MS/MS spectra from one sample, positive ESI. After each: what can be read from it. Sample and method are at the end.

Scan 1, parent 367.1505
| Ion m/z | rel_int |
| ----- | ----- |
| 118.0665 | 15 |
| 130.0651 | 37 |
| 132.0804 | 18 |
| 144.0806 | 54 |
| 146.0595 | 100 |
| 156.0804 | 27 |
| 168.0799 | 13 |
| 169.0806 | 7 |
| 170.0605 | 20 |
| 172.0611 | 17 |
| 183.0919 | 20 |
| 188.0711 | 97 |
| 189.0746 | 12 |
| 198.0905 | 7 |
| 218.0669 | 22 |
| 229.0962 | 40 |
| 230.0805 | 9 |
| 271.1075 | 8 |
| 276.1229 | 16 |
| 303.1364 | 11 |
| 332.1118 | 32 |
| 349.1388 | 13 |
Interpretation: Level 3: C17H22N2O7 | [M+H]+ | 1-beta-D-Glucopyranosyl-L-tryptophan or isomer | NC(Cc1cn(C2OC(CO)C(O)C(O)C2O)c2ccccc12)C(=O)O. Belongs to Nucleosides, nucleotides, and analogues / Nucleoside and nucleotide analogues. RT 49 s.
Peaks:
  m/z 332.1118 C17H18NO6+ loss of H2O + NH3
  m/z 276.1229 C15H18NO4+ loss of C2H5NO3
  m/z 230.0805 C13H12NO3+
  m/z 229.0962 C13H13N2O2+
  m/z 218.0669 C8H12NO6+
  m/z 198.0905 C13H12NO+
  m/z 188.0711 C11H10NO2+
  m/z 183.0919 C12H11N2+
  m/z 172.0611 C7H10NO4+
  m/z 170.0605 C11H8NO+
  m/z 168.0799 C12H10N+
  m/z 156.0804 C11H10N+
  m/z 146.0595 C9H8NO+
  m/z 144.0806 C10H10N+
  m/z 132.0804 C9H10N+
  m/z 130.0651 C9H8N+

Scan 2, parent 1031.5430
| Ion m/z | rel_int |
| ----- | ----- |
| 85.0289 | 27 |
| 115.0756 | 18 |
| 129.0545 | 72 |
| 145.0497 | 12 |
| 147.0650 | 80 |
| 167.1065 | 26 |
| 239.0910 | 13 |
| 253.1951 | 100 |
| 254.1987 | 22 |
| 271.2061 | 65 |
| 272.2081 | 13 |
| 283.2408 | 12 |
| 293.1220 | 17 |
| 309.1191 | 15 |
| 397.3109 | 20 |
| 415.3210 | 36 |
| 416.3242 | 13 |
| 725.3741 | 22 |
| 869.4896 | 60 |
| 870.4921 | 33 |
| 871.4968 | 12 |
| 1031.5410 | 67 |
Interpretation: Ion formula C51H83O21+; adduct and structure open. Class: Steroids and steroid derivatives. Confidence 1.00. RT 280 s.
Peaks:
  m/z 1031.5410 C51H83O21+ (precursor)
  m/z 869.4896 C45H73O16+
  m/z 725.3741 C37H57O14+
  m/z 415.3210 C27H43O3+
  m/z 397.3109 C27H41O2+
  m/z 309.1191 C12H21O9+
  m/z 293.1220 C12H21O8+
  m/z 271.2061 C19H27O+
  m/z 253.1951 C19H25+
  m/z 239.0910 C12H15O5+
  m/z 167.1065 C10H15O2+
  m/z 147.0650 C6H11O4+
  m/z 145.0497 C6H9O4+
  m/z 129.0545 C6H9O3+
  m/z 115.0756 C6H11O2+
  m/z 85.0289 C4H5O2+

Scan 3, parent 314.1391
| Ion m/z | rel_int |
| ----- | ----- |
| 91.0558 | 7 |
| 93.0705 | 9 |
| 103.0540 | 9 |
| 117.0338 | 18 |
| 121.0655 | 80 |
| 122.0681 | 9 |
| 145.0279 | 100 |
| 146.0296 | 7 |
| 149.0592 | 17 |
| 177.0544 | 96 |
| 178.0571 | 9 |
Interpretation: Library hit: feruloyltyramine; C18H19NO4; [M+H]+; COc1cc(C=CC(=O)NCCc2ccc(O)cc2)ccc1O. (Benzenoids / Phenols). RT 268 s.
Peaks:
  m/z 177.0544 C10H9O3+ feruloyl acylium
  m/z 149.0592 C9H9O2+ (piece *C=Cc1ccc(O)c(OC)c1)
  m/z 145.0279 C9H5O2+
  m/z 121.0655 C8H9O+ (piece *CCc1ccc(O)cc1)
  m/z 117.0338 C8H5O+
  m/z 103.0540 C8H7+
  m/z 93.0705 C7H9+

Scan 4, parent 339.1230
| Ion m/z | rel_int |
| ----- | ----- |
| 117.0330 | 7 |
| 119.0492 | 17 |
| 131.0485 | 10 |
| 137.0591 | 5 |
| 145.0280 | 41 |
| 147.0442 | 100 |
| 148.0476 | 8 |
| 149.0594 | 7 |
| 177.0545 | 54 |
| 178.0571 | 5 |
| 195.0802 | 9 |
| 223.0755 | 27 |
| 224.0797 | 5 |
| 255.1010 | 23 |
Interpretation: Demethoxycurcumin, C20H18O5, [M+H]+, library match (level 2). SMILES COc1cc(C=CC(=O)CC(=O)C=Cc2ccc(O)cc2)ccc1O. Belongs to Phenylpropanoids and polyketides > Diarylheptanoids. RT 364 s.
Peaks:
  m/z 255.1010 C16H15O3+ loss of C4H4O2
  m/z 223.0755 C15H11O2+
  m/z 195.0802 C14H11O+
  m/z 177.0545 C10H9O3+ feruloyl acylium
  m/z 149.0594 C9H9O2+
  m/z 147.0442 C9H7O2+ coumaroyl acylium
  m/z 145.0280 C9H5O2+
  m/z 137.0591 C8H9O2+
  m/z 131.0485 C9H7O+
  m/z 119.0492 C8H7O+ (piece *C=Cc1ccc(O)cc1)
  m/z 117.0330 C8H5O+

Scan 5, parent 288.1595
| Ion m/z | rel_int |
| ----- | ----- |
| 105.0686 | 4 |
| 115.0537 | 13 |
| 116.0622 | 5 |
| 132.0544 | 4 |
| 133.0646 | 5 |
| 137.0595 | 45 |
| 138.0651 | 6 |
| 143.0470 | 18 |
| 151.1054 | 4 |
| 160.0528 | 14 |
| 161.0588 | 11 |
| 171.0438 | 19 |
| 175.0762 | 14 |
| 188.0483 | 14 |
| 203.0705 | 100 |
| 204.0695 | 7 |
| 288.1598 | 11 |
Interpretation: Ion formula C17H22NO3+; adduct and structure open. Class: Phenols. Confidence 1.00. RT 321 s.
Peaks:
  m/z 288.1598 C17H22NO3+ (precursor)
  m/z 203.0705 C12H11O3+ loss of C5H11N
  m/z 175.0762 C11H11O2+
  m/z 171.0438 C11H7O2+
  m/z 161.0588 C10H9O2+
  m/z 160.0528 C10H8O2+•
  m/z 137.0595 C8H9O2+
  m/z 133.0646 C9H9O+
  m/z 115.0537 C9H7+

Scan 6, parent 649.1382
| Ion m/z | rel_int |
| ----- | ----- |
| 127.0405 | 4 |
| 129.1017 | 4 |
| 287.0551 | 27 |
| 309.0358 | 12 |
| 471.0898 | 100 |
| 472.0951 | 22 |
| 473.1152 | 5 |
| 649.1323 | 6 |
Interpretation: Ion formula C27H30NaO17+; adduct and structure open. Class: Flavonoids. Confidence 0.95. RT 215 s.
Peaks:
  m/z 649.1323 C27H30NaO17+ (precursor)
  m/z 473.1152 C16H25O16+
  m/z 471.0898 C21H20NaO11+
  m/z 309.0358 C15H10NaO6+
  m/z 287.0551 C15H11O6+

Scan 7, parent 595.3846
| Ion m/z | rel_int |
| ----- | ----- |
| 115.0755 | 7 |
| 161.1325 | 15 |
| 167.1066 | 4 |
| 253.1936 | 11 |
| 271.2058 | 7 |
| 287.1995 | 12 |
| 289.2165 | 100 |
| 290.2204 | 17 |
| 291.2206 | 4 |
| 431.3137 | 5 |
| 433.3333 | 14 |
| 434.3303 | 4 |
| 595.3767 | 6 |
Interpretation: C33H55O9+; most likely C33H54O9 as [M+H]+. No structure assigned. Class: Steroids and steroid derivatives. Confidence 0.92. RT 254 s.
Peaks:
  m/z 289.2165 C19H29O2+
  m/z 287.1995 C19H27O2+
  m/z 271.2058 C19H27O+
  m/z 167.1066 C10H15O2+
  m/z 161.1325 C12H17+
  m/z 115.0755 C6H11O2+

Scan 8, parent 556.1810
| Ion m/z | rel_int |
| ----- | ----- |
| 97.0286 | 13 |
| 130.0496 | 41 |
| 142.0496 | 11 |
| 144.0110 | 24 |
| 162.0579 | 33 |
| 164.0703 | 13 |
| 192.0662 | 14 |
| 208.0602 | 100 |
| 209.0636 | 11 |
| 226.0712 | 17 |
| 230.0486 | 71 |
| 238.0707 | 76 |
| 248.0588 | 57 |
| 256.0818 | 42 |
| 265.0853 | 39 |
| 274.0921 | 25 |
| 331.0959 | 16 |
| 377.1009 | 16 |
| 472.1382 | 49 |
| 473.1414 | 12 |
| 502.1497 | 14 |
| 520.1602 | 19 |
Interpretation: C20H34N3O13S+; most likely C20H33N3O13S as [M+H]+. No structure assigned. Class: Carboxylic acids and derivatives. Confidence 0.95. RT 31 s.
Peaks:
  m/z 520.1602 C20H30N3O11S+ loss of 2 H2O
  m/z 502.1497 C20H28N3O10S+ loss of 3 H2O
  m/z 472.1382 C19H26N3O9S+ loss of CH8O4
  m/z 377.1009 C14H21N2O8S+
  m/z 331.0959 C13H19N2O6S+
  m/z 274.0921 C11H16NO7+
  m/z 256.0818 C11H14NO6+
  m/z 248.0588 C9H14NO5S+
  m/z 238.0707 C11H12NO5+
  m/z 230.0486 C9H12NO4S+
  m/z 226.0712 C10H12NO5+
  m/z 208.0602 C10H10NO4+
  m/z 192.0662 C10H10NO3+
  m/z 164.0703 C9H10NO2+
  m/z 162.0579 C6H12NO2S+
  m/z 144.0110 C5H6NO2S+
  m/z 142.0496 C6H8NO3+
  m/z 130.0496 C5H8NO3+
  m/z 97.0286 C5H5O2+

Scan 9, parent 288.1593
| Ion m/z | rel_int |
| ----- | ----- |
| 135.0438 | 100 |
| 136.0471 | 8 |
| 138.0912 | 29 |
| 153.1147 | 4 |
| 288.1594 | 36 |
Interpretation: C17H21NO3, seen as [M+H]+. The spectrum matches Piperanine, O=C(C=CCCc1ccc2c(c1)OCO2)N1CCCCC1 (MSI level 2). Belongs to Benzodioxoles. RT 357 s.
Peaks:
  m/z 288.1594 C17H22NO3+ (precursor)
  m/z 138.0912 C8H12NO+ (piece *C=CC(=O)N1CCCCC1)
  m/z 135.0438 C8H7O2+ methylenedioxybenzyl or methoxybenzoyl

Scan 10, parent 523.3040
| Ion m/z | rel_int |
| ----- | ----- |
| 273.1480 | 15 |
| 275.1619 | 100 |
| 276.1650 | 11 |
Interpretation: Ion formula C30H44NaO6+; adduct and structure open. Class: Prenol lipids. Confidence 0.94. RT 292 s.
Ranked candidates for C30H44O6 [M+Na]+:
  C=C(C(=O)O)C1CCC2(C)CCC(OC(=O)C(=C)C3CCC4(C)CCCC(C)(O)C4C3)OC(C)=C2C1: 12%
  other: 88%
Peaks:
  m/z 275.1619 C15H24NaO3+
  m/z 273.1480 C17H21O3+

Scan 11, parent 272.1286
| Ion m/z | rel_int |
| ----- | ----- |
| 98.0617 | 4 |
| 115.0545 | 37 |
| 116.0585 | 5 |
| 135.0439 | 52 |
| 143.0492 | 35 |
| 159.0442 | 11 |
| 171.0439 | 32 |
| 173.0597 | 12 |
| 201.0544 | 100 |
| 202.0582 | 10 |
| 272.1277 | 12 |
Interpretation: Level 2: Piperyline | C16H17NO3 | [M+H]+ | O=C(C=CC=Cc1ccc2c(c1)OCO2)N1CCCC1. Compound class: Benzodioxoles. RT 337 s.
Peaks:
  m/z 272.1277 C16H18NO3+ (precursor)
  m/z 201.0544 C12H9O3+ (piece *C(=O)C=CC=Cc1ccc2c(c1)OCO2)
  m/z 173.0597 C11H9O2+ (piece *C=CC=Cc1ccc2c(c1)OCO2)
  m/z 171.0439 C11H7O2+
  m/z 159.0442 C10H7O2+
  m/z 143.0492 C10H7O+
  m/z 135.0439 C8H7O2+
  m/z 115.0545 C9H7+

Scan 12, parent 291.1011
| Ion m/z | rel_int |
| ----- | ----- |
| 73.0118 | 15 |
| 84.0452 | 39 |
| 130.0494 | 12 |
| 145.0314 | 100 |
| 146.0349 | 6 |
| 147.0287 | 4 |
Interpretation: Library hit: Glutamyl-S-allylcysteine; C11H18N2O5S; [M+H]+; C=CCSCC(NC(=O)CCC(N)C(=O)O)C(=O)O. Class: Carboxylic acids and derivatives. RT 46 s.
Peaks:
  m/z 145.0314 C6H9O2S+ (piece *C(CSCC=C)C(=O)O)
  m/z 130.0494 C5H8NO3+ (piece *C(=O)CCC(N)C(=O)O)
  m/z 84.0452 C4H6NO+

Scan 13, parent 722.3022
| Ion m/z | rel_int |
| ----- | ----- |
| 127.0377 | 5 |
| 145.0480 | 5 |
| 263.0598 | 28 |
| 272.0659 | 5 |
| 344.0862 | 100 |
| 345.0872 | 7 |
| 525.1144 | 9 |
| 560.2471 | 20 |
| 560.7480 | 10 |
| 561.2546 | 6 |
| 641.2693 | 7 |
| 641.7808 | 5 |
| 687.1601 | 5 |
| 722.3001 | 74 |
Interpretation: Unknown. RT 283 s.

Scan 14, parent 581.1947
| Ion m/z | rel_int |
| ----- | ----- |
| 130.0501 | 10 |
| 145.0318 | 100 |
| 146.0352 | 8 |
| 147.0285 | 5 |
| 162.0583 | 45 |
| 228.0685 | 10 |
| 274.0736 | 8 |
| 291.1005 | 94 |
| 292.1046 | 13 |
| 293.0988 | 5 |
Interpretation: Ion formula C22H37N4O10S2+; adduct and structure open. Class: Carboxylic acids and derivatives. Confidence 0.95. RT 50 s.
Peaks:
  m/z 228.0685 C10H14NO3S+
  m/z 162.0583 C6H12NO2S+
  m/z 147.0285 C5H7O5+
  m/z 145.0318 C6H9O2S+
  m/z 130.0501 C5H8NO3+

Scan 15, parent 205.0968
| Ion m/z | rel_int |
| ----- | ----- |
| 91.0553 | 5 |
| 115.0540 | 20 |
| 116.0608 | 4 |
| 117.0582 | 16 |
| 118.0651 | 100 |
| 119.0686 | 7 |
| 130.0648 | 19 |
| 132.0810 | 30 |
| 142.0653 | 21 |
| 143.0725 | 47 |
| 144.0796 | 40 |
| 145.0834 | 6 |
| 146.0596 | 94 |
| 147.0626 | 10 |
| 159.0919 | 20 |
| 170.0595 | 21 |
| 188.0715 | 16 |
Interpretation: Putatively Tryptophan (C11H12N2O2, [M+H]+): O=C(O)C(N)Cc1c[nH]c2ccccc12. Compound class: Organoheterocyclic compounds / Indoles and derivatives. RT 55 s.
Peaks:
  m/z 188.0715 C11H10NO2+ loss of NH3
  m/z 170.0595 C11H8NO+ loss of H2O + NH3
  m/z 159.0919 C10H11N2+ tryptophan immonium
  m/z 146.0596 C9H8NO+ loss of C2H5NO
  m/z 143.0725 C10H9N+•
  m/z 142.0653 C10H8N+ loss of CH5NO2
  m/z 132.0810 C9H10N+ (piece *Cc1c[nH]c2ccccc12)
  m/z 130.0648 C9H8N+ indolylmethyl (quinolinium)
  m/z 118.0651 C8H8N+ (piece *c1c[nH]c2ccccc12)
  m/z 117.0582 C8H7N+•
  m/z 115.0540 C9H7+ loss of C2H6N2O2

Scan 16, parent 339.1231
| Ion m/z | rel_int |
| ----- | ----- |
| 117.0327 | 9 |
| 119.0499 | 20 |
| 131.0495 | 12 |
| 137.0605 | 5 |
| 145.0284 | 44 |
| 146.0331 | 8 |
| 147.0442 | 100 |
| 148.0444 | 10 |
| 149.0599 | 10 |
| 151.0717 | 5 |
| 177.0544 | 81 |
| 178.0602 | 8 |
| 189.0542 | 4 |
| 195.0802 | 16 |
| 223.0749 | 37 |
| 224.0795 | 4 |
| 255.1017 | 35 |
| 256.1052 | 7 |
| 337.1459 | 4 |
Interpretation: [M+H]+, C20H18O5, COc1cc(C=CC(=O)CC(=O)C=Cc2ccc(O)cc2)ccc1O, Demethoxycurcumin [level 2] A positional isomer or stereoisomer could give the same spectrum. (Diarylheptanoids). RT 304 s.
Peaks:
  m/z 255.1017 C16H15O3+ loss of C4H4O2
  m/z 223.0749 C15H11O2+
  m/z 195.0802 C14H11O+
  m/z 189.0542 C11H9O3+
  m/z 177.0544 C10H9O3+ feruloyl acylium
  m/z 149.0599 C9H9O2+
  m/z 147.0442 C9H7O2+ coumaroyl acylium
  m/z 145.0284 C9H5O2+
  m/z 137.0605 C8H9O2+
  m/z 131.0495 C9H7O+
  m/z 119.0499 C8H7O+ (piece *C=Cc1ccc(O)cc1)
  m/z 117.0327 C8H5O+

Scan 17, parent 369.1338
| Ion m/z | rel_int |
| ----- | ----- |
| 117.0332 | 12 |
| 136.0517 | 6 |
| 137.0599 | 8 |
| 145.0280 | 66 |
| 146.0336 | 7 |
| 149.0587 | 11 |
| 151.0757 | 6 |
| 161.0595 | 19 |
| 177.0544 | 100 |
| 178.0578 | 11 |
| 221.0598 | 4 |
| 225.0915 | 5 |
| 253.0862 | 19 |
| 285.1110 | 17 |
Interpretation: Level 2: curcumin | C21H20O6 | [M+H]+ | COc1cc(C=CC(=O)CC(=O)C=Cc2ccc(O)c(OC)c2)ccc1O Could also be COc1cc(C=CC(=O)C=C(O)C=Cc2ccc(O)c(OC)c2)ccc1O. Class: Phenylpropanoids and polyketides > Diarylheptanoids. RT 309 s.
Peaks:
  m/z 285.1110 C17H17O4+ loss of C4H4O2
  m/z 253.0862 C16H13O3+
  m/z 225.0915 C15H13O2+
  m/z 221.0598 C15H9O2+
  m/z 177.0544 C10H9O3+
  m/z 161.0595 C10H9O2+
  m/z 151.0757 C9H11O2+
  m/z 145.0280 C9H5O2+
  m/z 137.0599 C8H9O2+
  m/z 117.0332 C8H5O+

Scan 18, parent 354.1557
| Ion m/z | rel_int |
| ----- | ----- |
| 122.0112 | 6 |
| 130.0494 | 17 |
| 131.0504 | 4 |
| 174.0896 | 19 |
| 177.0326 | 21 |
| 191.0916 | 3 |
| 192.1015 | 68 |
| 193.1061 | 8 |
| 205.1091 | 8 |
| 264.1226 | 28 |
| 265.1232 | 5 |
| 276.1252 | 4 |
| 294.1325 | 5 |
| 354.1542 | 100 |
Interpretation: Ion formula C17H24NO7+; adduct and structure open. Confidence 0.99. RT 37 s.
Peaks:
  m/z 354.1542 C17H24NO7+ (precursor)
  m/z 294.1325 C15H20NO5+ loss of C2H4O2
  m/z 264.1226 C14H18NO4+ loss of C3H6O3
  m/z 205.1091 C12H15NO2+•
  m/z 192.1015 C11H14NO2+
  m/z 191.0916 C8H15O5+
  m/z 130.0494 C5H8NO3+

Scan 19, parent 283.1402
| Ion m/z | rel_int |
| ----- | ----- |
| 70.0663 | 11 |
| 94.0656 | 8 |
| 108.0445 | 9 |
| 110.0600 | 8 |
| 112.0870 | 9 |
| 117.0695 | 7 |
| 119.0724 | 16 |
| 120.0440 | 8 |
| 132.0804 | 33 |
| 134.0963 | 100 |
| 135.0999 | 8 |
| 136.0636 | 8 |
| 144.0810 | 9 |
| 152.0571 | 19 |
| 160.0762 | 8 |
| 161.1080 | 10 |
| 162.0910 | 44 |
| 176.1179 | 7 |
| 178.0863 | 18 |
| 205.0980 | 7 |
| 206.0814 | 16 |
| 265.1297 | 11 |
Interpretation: C12H19N4O4+; most likely C12H18N4O4 as [M+H]+. No structure assigned. Class: Carboxylic acids and derivatives. Confidence 0.93. RT 27 s.
Peaks:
  m/z 265.1297 C12H17N4O3+ loss of H2O
  m/z 206.0814 C11H12NO3+ loss of CH7N3O
  m/z 205.0980 C11H13N2O2+ loss of CH6N2O2
  m/z 178.0863 C10H12NO2+
  m/z 176.1179 C10H14N3+
  m/z 162.0910 C10H12NO+
  m/z 161.1080 C10H13N2+
  m/z 160.0762 C10H10NO+
  m/z 152.0571 C7H8N2O2+•
  m/z 144.0810 C10H10N+
  m/z 134.0963 C9H12N+
  m/z 132.0804 C9H10N+
  m/z 120.0440 C7H6NO+
  m/z 119.0724 C8H9N+•
  m/z 117.0695 C9H9+
  m/z 112.0870 C5H10N3+
  m/z 110.0600 C6H8NO+
  m/z 108.0445 C6H6NO+
  m/z 94.0656 C6H8N+

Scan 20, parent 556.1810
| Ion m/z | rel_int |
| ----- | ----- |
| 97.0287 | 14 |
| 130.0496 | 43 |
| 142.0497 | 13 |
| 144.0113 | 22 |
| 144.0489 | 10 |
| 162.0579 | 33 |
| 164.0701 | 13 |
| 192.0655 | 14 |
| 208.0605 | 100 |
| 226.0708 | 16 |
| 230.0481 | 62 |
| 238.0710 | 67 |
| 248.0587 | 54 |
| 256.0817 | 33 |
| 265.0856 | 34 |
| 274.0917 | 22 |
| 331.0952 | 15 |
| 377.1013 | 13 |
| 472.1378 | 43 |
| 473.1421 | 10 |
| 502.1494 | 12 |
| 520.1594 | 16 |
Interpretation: C20H34N3O13S+; most likely C20H33N3O13S as [M+H]+. No structure assigned. Class: Carboxylic acids and derivatives. Confidence 0.95. RT 31 s.
Peaks:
  m/z 520.1594 C20H30N3O11S+ loss of 2 H2O
  m/z 502.1494 C20H28N3O10S+ loss of 3 H2O
  m/z 472.1378 C19H26N3O9S+ loss of CH8O4
  m/z 377.1013 C14H21N2O8S+
  m/z 331.0952 C13H19N2O6S+
  m/z 274.0917 C11H16NO7+
  m/z 256.0817 C11H14NO6+
  m/z 248.0587 C9H14NO5S+
  m/z 238.0710 C11H12NO5+
  m/z 230.0481 C9H12NO4S+
  m/z 226.0708 C10H12NO5+
  m/z 208.0605 C10H10NO4+
  m/z 192.0655 C10H10NO3+
  m/z 164.0701 C9H10NO2+
  m/z 162.0579 C6H12NO2S+
  m/z 144.0113 C5H6NO2S+
  m/z 142.0497 C6H8NO3+
  m/z 130.0496 C5H8NO3+
  m/z 97.0287 C5H5O2+

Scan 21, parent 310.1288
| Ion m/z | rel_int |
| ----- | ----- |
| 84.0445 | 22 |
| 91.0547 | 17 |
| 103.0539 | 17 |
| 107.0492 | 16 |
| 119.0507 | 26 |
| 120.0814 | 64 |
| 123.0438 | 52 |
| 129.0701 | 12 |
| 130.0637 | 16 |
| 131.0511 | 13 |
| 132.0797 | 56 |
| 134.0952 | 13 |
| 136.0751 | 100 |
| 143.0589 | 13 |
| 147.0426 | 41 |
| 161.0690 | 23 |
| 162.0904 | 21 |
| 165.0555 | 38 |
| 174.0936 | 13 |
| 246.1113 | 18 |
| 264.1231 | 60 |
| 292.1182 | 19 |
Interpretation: Ion formula C15H20NO6+; adduct and structure open. Class: Carboxylic acids and derivatives. Confidence 0.99. RT 33 s.
Ranked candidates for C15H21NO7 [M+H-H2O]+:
  O=CC(NC(Cc1ccccc1)C(=O)O)C(O)C(O)C(O)CO: 27%
  other: 73%
Peaks:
  m/z 292.1182 C15H18NO5+ loss of H2O
  m/z 264.1231 C14H18NO4+ loss of CH2O2
  m/z 165.0555 C9H9O3+
  m/z 162.0904 C10H12NO+
  m/z 136.0751 C8H10NO+
  m/z 129.0701 C10H9+
  m/z 123.0438 C7H7O2+
  m/z 120.0814 C8H10N+
  m/z 107.0492 C7H7O+
  m/z 103.0539 C8H7+
  m/z 91.0547 C7H7+
  m/z 84.0445 C4H6NO+

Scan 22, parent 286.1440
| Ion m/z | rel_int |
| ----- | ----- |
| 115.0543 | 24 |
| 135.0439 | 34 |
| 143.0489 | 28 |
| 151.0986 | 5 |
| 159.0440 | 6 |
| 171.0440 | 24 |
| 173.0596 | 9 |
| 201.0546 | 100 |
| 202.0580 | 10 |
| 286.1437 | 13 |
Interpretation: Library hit: Piperine; C17H19NO3; [M+H]+; C(=CC=Cc1ccc2c(c1)OCO2)C(=O)N1CCCCC1. Compound class: Alkaloids and derivatives. RT 363 s.
Peaks:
  m/z 286.1437 C17H20NO3+ (precursor)
  m/z 201.0546 C12H9O3+ (piece *C(=O)C=CC=Cc1ccc2c(c1)OCO2)
  m/z 173.0596 C11H9O2+ (piece *C=CC=Cc1ccc2c(c1)OCO2)
  m/z 171.0440 C11H7O2+
  m/z 159.0440 C10H7O2+
  m/z 143.0489 C10H7O+
  m/z 135.0439 C8H7O2+
  m/z 115.0543 C9H7+

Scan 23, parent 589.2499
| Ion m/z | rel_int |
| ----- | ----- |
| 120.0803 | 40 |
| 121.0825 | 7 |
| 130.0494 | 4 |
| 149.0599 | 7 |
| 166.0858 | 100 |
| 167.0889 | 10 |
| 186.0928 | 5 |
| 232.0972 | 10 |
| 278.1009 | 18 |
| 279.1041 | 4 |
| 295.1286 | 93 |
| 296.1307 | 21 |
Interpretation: Ion formula C28H37N4O10+; adduct and structure open. Class: Carboxylic acids and derivatives. Confidence 1.00. RT 94 s.
Peaks:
  m/z 295.1286 C14H19N2O5+
  m/z 278.1009 C12H14N4O4+•
  m/z 232.0972 C13H14NO3+
  m/z 166.0858 C9H12NO2+
  m/z 149.0599 C9H9O2+
  m/z 130.0494 C5H8NO3+
  m/z 120.0803 C8H10N+

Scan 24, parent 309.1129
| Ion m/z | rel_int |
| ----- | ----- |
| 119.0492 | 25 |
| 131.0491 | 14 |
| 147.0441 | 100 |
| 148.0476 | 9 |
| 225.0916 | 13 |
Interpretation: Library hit: Bisdemethoxycurcumin; C19H16O4; [M+H]+; C(=Cc1ccc(O)cc1)C(=O)CC(=O)C=Cc1ccc(O)cc1. (Diarylheptanoids). RT 360 s.
Peaks:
  m/z 225.0916 C15H13O2+ loss of C4H4O2
  m/z 147.0441 C9H7O2+ coumaroyl acylium
  m/z 131.0491 C9H7O+
  m/z 119.0492 C8H7O+ (piece *C=Cc1ccc(O)cc1)

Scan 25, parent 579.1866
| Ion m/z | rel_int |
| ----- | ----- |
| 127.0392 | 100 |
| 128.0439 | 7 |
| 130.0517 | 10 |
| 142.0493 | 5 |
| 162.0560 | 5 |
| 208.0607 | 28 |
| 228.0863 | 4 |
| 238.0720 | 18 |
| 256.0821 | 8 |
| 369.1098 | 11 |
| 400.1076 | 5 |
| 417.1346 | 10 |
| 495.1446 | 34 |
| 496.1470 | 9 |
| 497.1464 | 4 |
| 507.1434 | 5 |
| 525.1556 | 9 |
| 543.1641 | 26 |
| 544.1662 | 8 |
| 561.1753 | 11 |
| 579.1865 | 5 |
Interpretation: Level 4: C25H23FN10O6 | [M+H]+. RT 41 s.
Peaks:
  m/z 579.1865 C25H24FN10O6+ (precursor)
  m/z 561.1753 C25H22FN10O5+ loss of H2O
  m/z 543.1641 C25H20FN10O4+ loss of 2 H2O
  m/z 525.1556 C25H18FN10O3+ loss of 3 H2O
  m/z 495.1446 C24H16FN10O2+ loss of CH8O4
  m/z 228.0863 C10H14NO5+
  m/z 162.0560 C6H9FNO3+
  m/z 142.0493 C6H8NO3+

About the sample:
Source given for the study: food metagenome
Mass spectrometer: maXis
Method: C18 reverse phase UHPLC, ESI positive, Bruker maXis impact HD
Material: spice_mix_indian
Setting: solid material, frozen
Food category: food_source_plant
Extract: ethanol-water (19:1)
Study: GFOP - Food - Beverage - Data set 1
Keywords: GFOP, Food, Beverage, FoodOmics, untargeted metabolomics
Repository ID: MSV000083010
